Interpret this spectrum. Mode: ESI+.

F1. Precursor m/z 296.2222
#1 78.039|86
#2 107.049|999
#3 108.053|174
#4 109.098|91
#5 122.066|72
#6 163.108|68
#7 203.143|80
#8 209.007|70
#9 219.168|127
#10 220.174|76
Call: The ion is C17H30NO3+. Retention time: 6.5 min.
Peak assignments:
  203.143: C14H19O+ loss of C3H11NO2
  107.049: C7H7O+

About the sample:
Species named by the depositors: Homo sapiens
Mass spectrometer: maXis
Preparation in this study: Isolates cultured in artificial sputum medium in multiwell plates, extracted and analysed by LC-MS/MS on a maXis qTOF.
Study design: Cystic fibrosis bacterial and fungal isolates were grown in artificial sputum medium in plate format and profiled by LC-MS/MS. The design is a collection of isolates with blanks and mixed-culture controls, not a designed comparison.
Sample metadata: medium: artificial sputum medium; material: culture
Dataset: CF Strains ASM Media
